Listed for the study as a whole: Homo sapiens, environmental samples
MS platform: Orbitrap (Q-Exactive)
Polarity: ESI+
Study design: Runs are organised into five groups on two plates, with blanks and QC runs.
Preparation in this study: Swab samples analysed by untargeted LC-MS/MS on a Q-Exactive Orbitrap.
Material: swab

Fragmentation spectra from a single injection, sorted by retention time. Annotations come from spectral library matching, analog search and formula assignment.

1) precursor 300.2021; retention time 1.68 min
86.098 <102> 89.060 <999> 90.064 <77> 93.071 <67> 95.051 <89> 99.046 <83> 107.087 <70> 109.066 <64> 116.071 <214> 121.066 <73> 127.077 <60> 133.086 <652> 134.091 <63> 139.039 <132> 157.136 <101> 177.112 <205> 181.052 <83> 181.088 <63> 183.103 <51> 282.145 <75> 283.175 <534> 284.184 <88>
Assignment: The ion is C12H30NO7+.
Peak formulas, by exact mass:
- m/z 89.060 C4H9O2+
- m/z 109.066 C7H9O+
- m/z 133.086 C6H13O3+
- m/z 139.039 C7H7O3+
- m/z 183.103 C10H15O3+
- m/z 283.175 C12H27O7+ (loss of NH3)

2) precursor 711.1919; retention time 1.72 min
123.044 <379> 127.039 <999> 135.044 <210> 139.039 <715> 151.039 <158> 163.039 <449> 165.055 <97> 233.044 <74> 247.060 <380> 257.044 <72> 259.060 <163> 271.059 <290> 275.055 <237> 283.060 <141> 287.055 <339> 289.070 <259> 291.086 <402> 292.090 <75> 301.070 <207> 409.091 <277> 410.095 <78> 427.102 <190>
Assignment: Likely formula C35H34O16 ([M+H]+, ion C35H35O16+). Likely class: Flavonoids.
Ranked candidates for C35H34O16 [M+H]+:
- 0.16 Oc1cc(O)c2c(c1)OC(c1ccc(O)c(O)c1)C(OC1OCC(O)C(O)C1O)C2c1c(O)cc(O)c2c1OC(c1ccc(O)c(O)c1)C(O)C2 (in silico)
- 0.06 Oc1cc(O)c2c(c1)OC(c1ccc(O)c(O)c1)C(O)C2c1c(OC2OCC(O)C(O)C2O)cc(O)c2c1OC(c1ccc(O)c(O)c1)C(O)C2
- 0.78 something else
Peak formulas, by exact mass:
- m/z 123.044 C7H7O2+
- m/z 127.039 C6H7O3+
- m/z 135.044 C8H7O2+
- m/z 139.039 C7H7O3+
- m/z 151.039 C8H7O3+
- m/z 163.039 C9H7O3+
- m/z 165.055 C9H9O3+
- m/z 247.060 C13H11O5+
- m/z 257.044 C14H9O5+
- m/z 259.060 C14H11O5+
- m/z 275.055 C14H11O6+
- m/z 283.060 C16H11O5+
- m/z 287.055 C15H11O6+
- m/z 289.070 C15H13O6+
- m/z 291.086 C15H15O6+
- m/z 301.070 C16H13O6+
- m/z 409.091 C22H17O8+
- m/z 427.102 C22H19O9+

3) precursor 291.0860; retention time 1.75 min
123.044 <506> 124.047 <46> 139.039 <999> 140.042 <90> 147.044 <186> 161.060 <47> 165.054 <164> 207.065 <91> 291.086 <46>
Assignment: Level 2: epicatechin | C15H14O6 | [M+H]+ | O1c2cc(O)cc(O)c2CC(O)C1c1ccc(O)c(O)c1 Ambiguous: 3`,4,4`,5,7-Pentahydroxyflavan (Oc1cc(O)c2c(c1)OC(c1ccc(O)c(O)c1)CC2O) fits too. Class: Flavonoids. Co-elutes with 2, which gives this ion as a fragment: possibly formed in the source.
Peak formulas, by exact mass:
- m/z 123.044 C7H7O2+
- m/z 139.039 C7H7O3+
- m/z 147.044 C9H7O2+
- m/z 161.060 C10H9O2+
- m/z 165.054 C9H9O3+
- m/z 207.065 C11H11O4+ (loss of C4H4O2)
- m/z 291.086 C15H15O6+ precursor

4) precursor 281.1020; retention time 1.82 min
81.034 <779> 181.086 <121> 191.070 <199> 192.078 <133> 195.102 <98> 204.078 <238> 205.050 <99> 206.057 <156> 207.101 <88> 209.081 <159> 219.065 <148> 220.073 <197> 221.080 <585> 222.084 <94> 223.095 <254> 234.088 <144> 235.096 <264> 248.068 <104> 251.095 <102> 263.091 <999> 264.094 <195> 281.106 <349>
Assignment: The ion is C14H17O6+.
Peak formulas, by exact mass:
- m/z 81.034 C5H5O+
- m/z 181.086 C10H13O3+
- m/z 191.070 C11H11O3+ (loss of C3H6O3)
- m/z 192.078 C11H12O3+•
- m/z 195.102 C11H15O3+ (loss of C3H2O3)
- m/z 204.078 C12H12O3+•
- m/z 205.050 C11H9O4+ (loss of C3H8O2)
- m/z 206.057 C11H10O4+•
- m/z 207.101 C12H15O3+ (loss of C2H2O3)
- m/z 209.081 C11H13O4+ (loss of C3H4O2)
- m/z 219.065 C12H11O4+ (loss of C2H6O2)
- m/z 220.073 C12H12O4+•
- m/z 221.080 C12H13O4+ (loss of C2H4O2)
- m/z 234.088 C13H14O4+•
- m/z 248.068 C13H12O5+•
- m/z 263.091 C14H15O5+ (loss of H2O)
- m/z 281.106 C14H17O6+ precursor

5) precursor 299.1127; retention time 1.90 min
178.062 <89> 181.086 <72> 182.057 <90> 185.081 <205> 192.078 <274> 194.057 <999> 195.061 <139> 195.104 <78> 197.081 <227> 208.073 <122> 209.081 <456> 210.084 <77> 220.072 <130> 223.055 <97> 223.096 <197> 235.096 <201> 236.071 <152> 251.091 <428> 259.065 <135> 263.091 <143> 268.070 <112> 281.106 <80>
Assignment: The ion is C14H19O7+.
Peak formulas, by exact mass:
- m/z 181.086 C10H13O3+
- m/z 185.081 C9H13O4+
- m/z 192.078 C11H12O3+•
- m/z 194.057 C10H10O4+•
- m/z 197.081 C10H13O4+
- m/z 208.073 C11H12O4+•
- m/z 209.081 C11H13O4+ (loss of C3H6O3)
- m/z 220.072 C12H12O4+•
- m/z 223.096 C12H15O4+ (loss of C2H4O3)
- m/z 235.096 C13H15O4+ (loss of CH2O2 + H2O)
- m/z 251.091 C13H15O5+ (loss of CH4O2)
- m/z 263.091 C14H15O5+ (loss of 2 H2O)

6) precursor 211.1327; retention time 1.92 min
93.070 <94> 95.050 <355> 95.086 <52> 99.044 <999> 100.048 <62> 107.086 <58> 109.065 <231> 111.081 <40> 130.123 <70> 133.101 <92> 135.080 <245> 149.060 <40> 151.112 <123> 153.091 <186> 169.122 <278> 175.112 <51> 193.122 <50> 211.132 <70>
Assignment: The ion is C12H19O3+.
Peak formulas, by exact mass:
- m/z 93.070 C7H9+
- m/z 95.050 C6H7O+
- m/z 95.086 C7H11+
- m/z 99.044 C5H7O2+
- m/z 107.086 C8H11+
- m/z 109.065 C7H9O+
- m/z 111.081 C7H11O+
- m/z 133.101 C10H13+ (loss of C2H6O3)
- m/z 149.060 C9H9O2+ (loss of C3H10O)
- m/z 151.112 C10H15O+ (loss of C2H4O2)
- m/z 153.091 C9H13O2+ (loss of C3H6O)
- m/z 169.122 C10H17O2+ (loss of C2H2O)
- m/z 175.112 C12H15O+ (loss of 2 H2O)
- m/z 193.122 C12H17O2+ (loss of H2O)
- m/z 211.132 C12H19O3+ precursor

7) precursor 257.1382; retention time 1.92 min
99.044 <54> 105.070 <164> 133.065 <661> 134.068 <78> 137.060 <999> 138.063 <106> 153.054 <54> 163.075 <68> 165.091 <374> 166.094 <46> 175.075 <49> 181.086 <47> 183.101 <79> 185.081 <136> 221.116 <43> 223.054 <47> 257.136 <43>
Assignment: Likely formula C13H20O5 ([M+H]+, ion C13H21O5+).
Ranked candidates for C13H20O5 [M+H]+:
- 0.18 2-[4-(3-Hydroxypropyl)-2-methoxyphenoxy]-1,3-propanediol, COc1cc(CCCO)ccc1OC(CO)CO
- 0.82 something else
Peak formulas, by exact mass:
- m/z 99.044 C5H7O2+
- m/z 105.070 C8H9+
- m/z 133.065 C9H9O+
- m/z 137.060 C8H9O2+
- m/z 153.054 C8H9O3+
- m/z 163.075 C10H11O2+ (loss of C3H10O3)
- m/z 165.091 C10H13O2+ (loss of C3H8O3)
- m/z 175.075 C11H11O2+ (loss of C2H10O3)
- m/z 181.086 C10H13O3+ (loss of C3H8O2)
- m/z 183.101 C10H15O3+ (loss of C3H6O2)
- m/z 185.081 C9H13O4+ (loss of C4H8O)
- m/z 257.136 C13H21O5+ precursor

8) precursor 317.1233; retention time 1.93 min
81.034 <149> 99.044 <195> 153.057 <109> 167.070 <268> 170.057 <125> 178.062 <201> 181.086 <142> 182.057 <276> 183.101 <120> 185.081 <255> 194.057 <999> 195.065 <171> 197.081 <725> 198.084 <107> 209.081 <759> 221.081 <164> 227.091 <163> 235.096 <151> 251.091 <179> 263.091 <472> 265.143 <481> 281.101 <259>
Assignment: Likely formula C14H20O8 ([M+H]+, ion C14H21O8+).
Peak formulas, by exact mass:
- m/z 81.034 C5H5O+
- m/z 99.044 C5H7O2+
- m/z 167.070 C9H11O3+
- m/z 170.057 C8H10O4+•
- m/z 178.062 C10H10O3+•
- m/z 181.086 C10H13O3+
- m/z 182.057 C9H10O4+•
- m/z 183.101 C10H15O3+
- m/z 185.081 C9H13O4+
- m/z 194.057 C10H10O4+•
- m/z 195.065 C10H11O4+
- m/z 197.081 C10H13O4+
- m/z 209.081 C11H13O4+
- m/z 221.081 C12H13O4+ (loss of C2H8O4)
- m/z 227.091 C11H15O5+ (loss of C3H6O3)
- m/z 235.096 C13H15O4+ (loss of CH6O4)
- m/z 251.091 C13H15O5+ (loss of CH6O3)
- m/z 263.091 C14H15O5+ (loss of 3 H2O)
- m/z 281.101 C14H17O6+ (loss of 2 H2O)

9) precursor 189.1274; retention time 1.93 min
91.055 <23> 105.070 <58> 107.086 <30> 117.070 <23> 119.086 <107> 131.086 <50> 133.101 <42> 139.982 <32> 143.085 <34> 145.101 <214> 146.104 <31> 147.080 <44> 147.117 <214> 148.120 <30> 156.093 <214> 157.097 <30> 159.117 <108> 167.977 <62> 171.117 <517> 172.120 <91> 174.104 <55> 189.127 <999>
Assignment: The ion is C13H17O+.
Peak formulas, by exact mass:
- m/z 91.055 C7H7+ (loss of C6H10O)
- m/z 105.070 C8H9+ (loss of C5H8O)
- m/z 107.086 C8H11+ (loss of C5H6O)
- m/z 117.070 C9H9+ (loss of C4H8O)
- m/z 119.086 C9H11+ (loss of C4H6O)
- m/z 131.086 C10H11+ (loss of C3H6O)
- m/z 133.101 C10H13+ (loss of C3H4O)
- m/z 143.085 C11H11+ (loss of C2H6O)
- m/z 145.101 C11H13+ (loss of C2H4O)
- m/z 147.080 C10H11O+ (loss of C3H6)
- m/z 147.117 C11H15+ (loss of C2H2O)
- m/z 156.093 C12H12+•
- m/z 159.117 C12H15+ (loss of CH2O)
- m/z 171.117 C13H15+ (loss of H2O)
- m/z 174.104 C12H14O+•
- m/z 189.127 C13H17O+ precursor

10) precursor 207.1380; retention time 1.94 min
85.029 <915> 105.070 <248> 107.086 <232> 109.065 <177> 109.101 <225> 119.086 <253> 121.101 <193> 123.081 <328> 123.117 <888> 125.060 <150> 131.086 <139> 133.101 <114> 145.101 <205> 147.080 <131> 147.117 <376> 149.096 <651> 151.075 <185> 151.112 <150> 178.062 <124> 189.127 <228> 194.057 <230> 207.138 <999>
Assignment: The ion is C13H19O2+.
Peak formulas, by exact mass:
- m/z 85.029 C4H5O2+
- m/z 105.070 C8H9+
- m/z 107.086 C8H11+
- m/z 109.065 C7H9O+ (loss of C6H10O)
- m/z 109.101 C8H13+ (loss of C5H6O2)
- m/z 119.086 C9H11+ (loss of C4H8O2)
- m/z 123.117 C9H15+ (loss of C4H4O2)
- m/z 125.060 C7H9O2+ (loss of C6H10)
- m/z 131.086 C10H11+ (loss of C3H8O2)
- m/z 133.101 C10H13+ (loss of C3H6O2)
- m/z 145.101 C11H13+ (loss of C2H6O2)
- m/z 147.080 C10H11O+ (loss of C3H8O)
- m/z 147.117 C11H15+ (loss of C2H4O2)
- m/z 149.096 C10H13O+ (loss of C3H6O)
- m/z 151.075 C9H11O2+ (loss of C4H8)
- m/z 151.112 C10H15O+ (loss of C3H4O)
- m/z 189.127 C13H17O+ (loss of H2O)
- m/z 207.138 C13H19O2+ precursor

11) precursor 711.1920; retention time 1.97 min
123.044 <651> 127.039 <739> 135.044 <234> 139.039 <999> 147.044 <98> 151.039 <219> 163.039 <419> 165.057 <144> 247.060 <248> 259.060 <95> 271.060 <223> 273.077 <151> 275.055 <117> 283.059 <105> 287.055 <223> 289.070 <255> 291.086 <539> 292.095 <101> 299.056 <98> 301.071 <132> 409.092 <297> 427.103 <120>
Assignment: Likely formula C35H34O16 ([M+H]+, ion C35H35O16+). Likely class: Flavonoids.
Ranked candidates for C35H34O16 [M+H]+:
- 0.16 Oc1cc(O)c2c(c1)OC(c1ccc(O)c(O)c1)C(OC1OCC(O)C(O)C1O)C2c1c(O)cc(O)c2c1OC(c1ccc(O)c(O)c1)C(O)C2 (in silico)
- 0.06 Oc1cc(O)c2c(c1)OC(c1ccc(O)c(O)c1)C(O)C2c1c(OC2OCC(O)C(O)C2O)cc(O)c2c1OC(c1ccc(O)c(O)c1)C(O)C2
- 0.78 something else
Peak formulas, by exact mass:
- m/z 123.044 C7H7O2+
- m/z 127.039 C6H7O3+
- m/z 135.044 C8H7O2+
- m/z 139.039 C7H7O3+
- m/z 147.044 C9H7O2+
- m/z 151.039 C8H7O3+
- m/z 163.039 C9H7O3+
- m/z 247.060 C13H11O5+
- m/z 259.060 C14H11O5+
- m/z 271.060 C15H11O5+
- m/z 273.077 C15H13O5+
- m/z 275.055 C14H11O6+
- m/z 283.059 C16H11O5+
- m/z 287.055 C15H11O6+
- m/z 289.070 C15H13O6+
- m/z 291.086 C15H15O6+
- m/z 292.095 C15H16O6+•
- m/z 299.056 C16H11O6+
- m/z 301.071 C16H13O6+
- m/z 409.092 C22H17O8+
- m/z 427.103 C22H19O9+

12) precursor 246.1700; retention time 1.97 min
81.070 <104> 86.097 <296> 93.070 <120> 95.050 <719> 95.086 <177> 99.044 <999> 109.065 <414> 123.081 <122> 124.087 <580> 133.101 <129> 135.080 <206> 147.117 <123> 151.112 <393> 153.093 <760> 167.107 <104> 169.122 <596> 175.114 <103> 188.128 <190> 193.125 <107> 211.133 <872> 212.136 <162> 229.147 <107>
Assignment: The ion is C12H24NO4+.
Peak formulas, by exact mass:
- m/z 81.070 C6H9+
- m/z 93.070 C7H9+
- m/z 95.050 C6H7O+
- m/z 95.086 C7H11+
- m/z 99.044 C5H7O2+
- m/z 109.065 C7H9O+
- m/z 133.101 C10H13+
- m/z 147.117 C11H15+ (loss of CH9NO4)
- m/z 151.112 C10H15O+ (loss of C2H9NO3)
- m/z 167.107 C10H15O2+ (loss of C2H9NO2)
- m/z 169.122 C10H17O2+ (loss of C2H7NO2)
- m/z 188.128 C9H18NO3+ (loss of C3H6O)
- m/z 211.133 C12H19O3+ (loss of H2O + NH3)
